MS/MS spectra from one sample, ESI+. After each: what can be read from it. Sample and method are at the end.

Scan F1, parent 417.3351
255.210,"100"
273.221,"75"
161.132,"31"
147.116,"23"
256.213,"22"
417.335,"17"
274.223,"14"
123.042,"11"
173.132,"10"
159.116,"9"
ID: Level 3: C27H44O3 | [M+H]+ | Tigogenin or isomer | CC1CCC2(OC1)OC1CC3C4CCC5CC(O)CCC5(C)C4CCC3(C)C1C2C. Retention time: 9.0 min.

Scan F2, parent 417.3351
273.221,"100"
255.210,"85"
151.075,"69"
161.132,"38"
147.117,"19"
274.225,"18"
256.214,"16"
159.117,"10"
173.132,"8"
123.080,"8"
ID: [M+H]+ of C27H44O3. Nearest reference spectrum Tigogenin, CC1CCC2(OC1)OC1CC3C4CCC5CC(O)CCC5(C)C4CCC3(C)C1C2C; the fit is partial, so an isomer is as likely. Retention time: 9.1 min.

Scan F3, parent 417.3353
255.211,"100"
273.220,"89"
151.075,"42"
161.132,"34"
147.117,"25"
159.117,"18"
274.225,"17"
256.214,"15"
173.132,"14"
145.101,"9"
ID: Tentative: Tigogenin (C27H44O3, [M+H]+), CC1CCC2(OC1)OC1CC3C4CCC5CC(O)CCC5(C)C4CCC3(C)C1C2C, or a close isomer. Retention time: 9.1 min.

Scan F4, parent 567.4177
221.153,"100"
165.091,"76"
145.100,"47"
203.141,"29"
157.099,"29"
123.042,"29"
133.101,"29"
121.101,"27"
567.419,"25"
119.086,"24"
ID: Fragment formulas: 221.153 C14H21O2+, 165.091 C10H13O2+, 145.100 C11H13+, 133.101 C10H13+. Ion formula C40H55O2+; adduct and structure open. Confidence 0.93. Retention time: 9.3 min.
Candidates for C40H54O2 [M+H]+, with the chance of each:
- CC(C=CC=C(C)C=CC1=C(C)CC(O)CC1(C)C)=CC=CC=C(C)C=CC=C(C)C=CC1C(C)=CC(=O)CC1(C)C: 13%
- other: 87%

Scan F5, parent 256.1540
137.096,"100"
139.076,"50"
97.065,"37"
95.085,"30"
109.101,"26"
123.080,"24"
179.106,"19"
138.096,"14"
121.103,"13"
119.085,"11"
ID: Ion formula C13H22NO4+; adduct and structure open. Confidence 0.97. Retention time: 9.5 min.

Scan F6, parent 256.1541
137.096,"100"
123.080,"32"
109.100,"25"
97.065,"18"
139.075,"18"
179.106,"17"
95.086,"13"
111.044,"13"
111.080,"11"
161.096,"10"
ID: Peaks explained: 139.075 C8H11O2+, 137.096 C9H13O+, 109.100 C8H13+, 97.065 C6H9O+. Ion formula C13H22NO4+; adduct and structure open. Confidence 0.97. Retention time: 9.6 min.

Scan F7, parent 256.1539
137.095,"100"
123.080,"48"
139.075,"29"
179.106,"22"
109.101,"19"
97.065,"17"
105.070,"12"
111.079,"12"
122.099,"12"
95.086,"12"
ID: Fragment formulas: 179.106 C11H15O2+, 139.075 C8H11O2+, 137.095 C9H13O+, 109.101 C8H13+. Ion formula C13H22NO4+; adduct and structure open. Confidence 0.97. Retention time: 9.7 min.

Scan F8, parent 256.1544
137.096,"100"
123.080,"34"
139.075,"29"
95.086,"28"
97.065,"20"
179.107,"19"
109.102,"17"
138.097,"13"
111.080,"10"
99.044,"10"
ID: Ion formula C13H22NO4+; adduct and structure open. Confidence 0.97. Retention time: 9.9 min.

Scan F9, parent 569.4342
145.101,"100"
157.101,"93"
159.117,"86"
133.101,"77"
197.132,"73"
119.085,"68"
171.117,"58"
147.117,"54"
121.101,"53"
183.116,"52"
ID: Level 3: C40H56O2 | [M+H]+ | Zeaxanthin or isomer | CC(C=CC=C(C)C=CC1=C(C)CC(O)CC1(C)C)=CC=CC=C(C)C=CC=C(C)C=CC1=C(C)CC(O)CC1(C)C. Retention time: 10.0 min.

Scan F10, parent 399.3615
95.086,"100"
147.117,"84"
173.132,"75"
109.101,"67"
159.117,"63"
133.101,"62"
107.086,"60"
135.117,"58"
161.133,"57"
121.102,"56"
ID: Peaks explained: 173.132 C13H17+, 147.117 C11H15+, 95.086 C7H11+. Ion formula C28H47O+; adduct and structure open. Confidence 0.98. Retention time: 10.0 min.
Candidates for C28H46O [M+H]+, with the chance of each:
- C=C1C(=CC=C2CCCC3(C)C2CCC3C(C)CCCC(C)C)CC(O)CC1C: 10%
- 6-methylprevitamin D, CC(=CC1=CCCC2(C)C1CCC2C(C)CCCC(C)C)C1=C(C)CCC(O)C1: 8%
- C=C1CCC(C)(O)CC1=CC=C1CCCC2(C)C1CCC2C(C)CCCC(C)C: 8%
- C=C1C(=CC=C2CCCC3(C)C2CCC3C(C)CCCC(C)C)CC(C)CC1O: 5%
- 19-methyl-9,10-seco-5,7,10(19)-cholestatrien-3-ol, CC=C1CCC(O)CC1=CC=C1CCCC2(C)C1CCC2C(C)CCCC(C)C: 5%
- other: 64%

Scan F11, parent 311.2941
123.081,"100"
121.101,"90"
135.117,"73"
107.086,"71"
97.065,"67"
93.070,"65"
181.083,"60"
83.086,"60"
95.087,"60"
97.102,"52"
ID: Ion C20H39O2+, likely [M+H]+ of C20H38O2; structure open. Confidence 0.75. Retention time: 10.1 min.

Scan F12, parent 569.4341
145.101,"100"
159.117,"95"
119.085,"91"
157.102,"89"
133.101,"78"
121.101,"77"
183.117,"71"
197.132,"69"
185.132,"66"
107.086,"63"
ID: Fragment formulas: 159.117 C12H15+, 145.101 C11H13+, 133.101 C10H13+, 119.085 C9H11+. Formula C40H56O2, ion [M+H]+. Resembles Zeaxanthin (CC(C=CC=C(C)C=CC1=C(C)CC(O)CC1(C)C)=CC=CC=C(C)C=CC=C(C)C=CC1=C(C)CC(O)CC1(C)C) but not peak for peak; possibly an isomer. Retention time: 10.1 min.

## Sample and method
Study organism: Homo sapiens
Instrument: maXis
Preparation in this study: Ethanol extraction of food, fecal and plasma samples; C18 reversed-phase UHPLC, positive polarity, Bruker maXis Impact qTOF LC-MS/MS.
This injection: extract: ethanol; method: C18 RP-UHPLC, positive polarity, Bruker maXis Impact
Title: CIAO C18-LC-MS/MS Positive Polarity
